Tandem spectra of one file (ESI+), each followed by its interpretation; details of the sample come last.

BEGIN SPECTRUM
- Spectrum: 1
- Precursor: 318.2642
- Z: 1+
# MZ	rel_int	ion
81.0701	0.12	C6H9+
95.0855	0.16	C7H11+
105.0699	0.16	C8H9+
107.0856	0.12	C8H11+
109.1012	0.20	C8H13+
119.0857	0.18	C9H11+ loss of C8H25NO4
123.1170	0.17	C9H15+ loss of C8H21NO4
127.1118	0.24	C8H15O+ loss of C9H21NO3
135.1169	0.13	C10H15+ loss of C7H21NO4
145.1012	0.54	C11H13+ loss of C6H23NO4
159.1167	0.17	C12H15+ loss of C5H21NO4
161.1325	0.25	C12H17+ loss of C5H19NO4
163.1115	0.12	C11H15O+ loss of C6H21NO3
191.1792	0.12	C14H23+ loss of C3H13NO4
201.1638	0.64	C15H21+ loss of C2H15NO4
219.1745	1.00	C15H23O+ loss of C2H13NO3
237.1851	0.72	C15H25O2+ loss of C2H11NO2
255.1953	0.12	C15H27O3+ loss of C2H9NO
END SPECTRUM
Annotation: Best ion formula, uncertain: C17H36NO4+. Confidence 0.78. Retention 2.5 min.

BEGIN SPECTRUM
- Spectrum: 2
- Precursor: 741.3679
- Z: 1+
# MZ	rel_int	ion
85.0648	0.16	C5H9O+
86.0600	0.13	C4H8NO+
94.0289	0.49	C5H4NO+
95.0492	0.64	C6H7O+
112.0403	0.05	C5H6NO2+
113.0598	1.00	C6H9O2+
114.0549	0.11	C5H8NO2+
128.0705	0.05	C6H10NO2+
130.0500	0.91	C5H8NO3+
131.0817	0.08	C5H11N2O2+
208.1085	0.04	C10H14N3O2+
224.0925	0.17
226.1188	0.09	C10H16N3O3+
243.1357	0.06	C12H15N6+
355.1968	0.13
373.2111	0.06
596.2916	0.08	C27H42N5O10+ loss of C6H11NO3
741.3777	0.06
END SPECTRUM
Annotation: Ion C33H53N6O13+, likely [M+H]+ of C33H52N6O13; structure open. Likely class: Carboxylic acids and derivatives. Confidence 0.98. Retention 2.5 min.

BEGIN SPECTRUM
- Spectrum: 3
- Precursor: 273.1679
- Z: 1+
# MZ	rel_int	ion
85.0650	0.06	C5H9O+ loss of C7H17NaO4
93.0700	0.04	C7H9+ loss of C5H17NaO5
107.0858	0.05	C8H11+ loss of C4H15NaO5
109.1013	0.06	C8H13+ loss of C4H13NaO5
127.1117	0.10	C8H15O+ loss of C4H11NaO4
133.1014	0.06	C10H13+ loss of C2H13NaO5
135.1166	0.03	C10H15+ loss of C2H11NaO5
145.1010	0.11	C11H13+ loss of CH13NaO5
147.1166	0.03	C11H15+ loss of CH11NaO5
151.1117	0.18	C10H15O+ loss of C2H11NaO4
159.1165	0.05
201.1640	0.06
202.1674	0.04
219.1748	0.10
220.1779	0.04
237.1840	0.10
238.1881	0.03
273.1677	1.00	C12H26NaO5+ precursor
END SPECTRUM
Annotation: Ion C12H26NaO5+, likely [M+Na]+ of C12H26O5; structure open. Likely class: Organooxygen compounds. Another ion of the same compound would help confirm this. Confidence 0.92. Retention 2.5 min.

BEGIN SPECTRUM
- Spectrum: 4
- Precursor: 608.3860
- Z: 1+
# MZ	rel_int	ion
87.0443	0.09	C4H7O2+
89.0598	1.00	C4H9O2+
92.9581	0.03
113.0595	0.07
133.0860	0.66	C6H13O3+
142.9982	0.03
177.1127	0.16	C8H17O4+
221.1387	0.05	C10H21O5+
363.3868	0.04
591.3530	0.07
END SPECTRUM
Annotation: Formula C26H54O14, ion [M+NH4]+. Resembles HO-PEG13-OH (OCCOCCOCCOCCOCCOCCOCCOCCOCCOCCOCCOCCOCCO) but not peak for peak; possibly an isomer. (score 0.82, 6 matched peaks). Retention 2.5 min.

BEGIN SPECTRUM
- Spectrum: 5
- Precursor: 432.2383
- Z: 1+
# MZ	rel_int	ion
83.0494	0.02
93.0701	0.04
105.0700	1.00	C8H9+
107.0856	0.02
111.0437	0.02
113.0596	0.04
119.0493	0.03
119.0854	0.10	C9H11+
121.0648	0.25	C8H9O+
129.0546	0.05	C6H9O3+
133.0851	0.02
135.0802	0.04	C9H11O+
147.0654	0.05	C6H11O4+
183.0658	0.03
184.0682	0.02
267.1227	0.04	C14H19O5+ loss of C10H15NO
387.1809	0.06	C22H27O6+ loss of C2H7N
396.2090	0.02
END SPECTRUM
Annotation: Ion C24H34NO6+, likely [M+NH4]+ of C24H30O6; structure open. Confidence 0.95. Retention 2.5 min.

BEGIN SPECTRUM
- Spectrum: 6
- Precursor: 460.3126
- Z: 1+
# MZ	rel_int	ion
87.0442	0.10	C4H7O2+
89.0598	1.00	C4H9O2+
101.0599	0.03
103.0754	0.07	C5H11O2+
107.0705	0.01
119.0856	0.03
129.0913	0.02
131.0704	0.04
133.0860	0.67	C6H13O3+
147.1016	0.10	C7H15O3+
175.0965	0.01
177.1123	0.17	C8H17O4+
191.1279	0.06	C9H19O4+
221.1382	0.02
235.1544	0.03
283.1749	0.01
385.2428	0.02
443.2856	0.10	C20H43O10+ loss of NH3
END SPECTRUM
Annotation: Ion C20H46NO10+, likely [M+NH4]+ of C20H42O10; structure open. Likely class: Organooxygen compounds. Confidence 0.97. Retention 2.5 min.

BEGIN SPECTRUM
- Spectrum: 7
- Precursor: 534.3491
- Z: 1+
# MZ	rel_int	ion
87.0442	0.12	C4H7O2+
89.0598	1.00	C4H9O2+
97.9246	0.01
107.0706	0.01
131.0702	0.04
133.0860	0.65	C6H13O3+
147.1019	0.03
175.0965	0.03
177.1123	0.22	C8H17O4+
221.1392	0.03
235.1542	0.01
239.1499	0.02
279.1814	0.01
283.1761	0.03
323.2123	0.01
327.2009	0.03
517.3224	0.06	C23H49O12+ loss of NH3
534.3504	0.02	C23H52NO12+ precursor
END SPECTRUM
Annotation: Ion C23H52NO12+, likely [M+NH4]+ of C23H48O12; structure open. Likely class: Organooxygen compounds. Confidence 0.99. Retention 2.5 min.
Chance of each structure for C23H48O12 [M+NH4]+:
CC(O)COCCOCCOCCOCCOCCOCCOCCOCCOCCOCCO: 30%
COCCOCCOCCOCCOCCOCCOCCOCCOCCOCCOCCO: 28%
OCCCOCCOCCOCCOCCOCCOCCOCCOCCOCCOCCO: 12%
CC(CO)OCCOCCOCCOCCOCCOCCOCCOCCOCCOCCO (in silico): 3%
not listed: 27%

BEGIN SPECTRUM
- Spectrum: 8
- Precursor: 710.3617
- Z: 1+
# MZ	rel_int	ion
85.0650	0.11	C5H9O+
86.0602	0.03
95.0492	0.30	C6H7O+
113.0598	1.00	C6H9O2+
114.0550	0.15	C5H8NO2+
131.0816	0.06	C5H11N2O2+
132.0656	0.03
225.1218	0.02
226.1071	0.51	C11H16NO4+
243.1316	0.05
244.1181	0.06	C11H18NO5+
338.1601	0.07
355.1972	0.09
373.2077	0.02
467.2501	0.03
485.2612	0.05
598.3088	0.03
710.3613	0.06	C33H52N5O12+ precursor
END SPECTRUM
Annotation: Best ion formula, uncertain: C33H52N5O12+. Confidence 0.60. Retention 2.5 min.

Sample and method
Organism or sample type: Eutypa lata
Instrument: Q Exactive
Preparation in this study: Fungal culture extracts analysed by LC-MS on a Q Exactive.
Extract: culture extract
Treatment: iron added
Study: Fungal siderophores with iron-addition
Accession: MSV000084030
